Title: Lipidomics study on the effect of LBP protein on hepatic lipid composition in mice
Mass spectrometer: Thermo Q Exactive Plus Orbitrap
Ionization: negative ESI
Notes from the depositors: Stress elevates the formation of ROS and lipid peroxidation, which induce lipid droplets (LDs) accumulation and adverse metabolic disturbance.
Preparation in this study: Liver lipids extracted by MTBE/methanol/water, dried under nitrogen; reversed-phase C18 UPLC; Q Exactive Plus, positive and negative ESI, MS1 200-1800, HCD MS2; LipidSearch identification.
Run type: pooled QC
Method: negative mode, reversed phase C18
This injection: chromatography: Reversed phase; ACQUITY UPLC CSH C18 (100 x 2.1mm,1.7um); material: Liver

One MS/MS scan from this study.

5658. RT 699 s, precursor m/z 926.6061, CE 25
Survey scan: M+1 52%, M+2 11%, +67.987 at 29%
**vs, over 50%** 112.984 [C2H2NaO4-]
**m, 5 to 20%** 858.528
**w, up to 5%** 279.232

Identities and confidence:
5658 (926.6061): Composition C48H90NNaO12P-; not identified further. This ion alone may not settle the call.
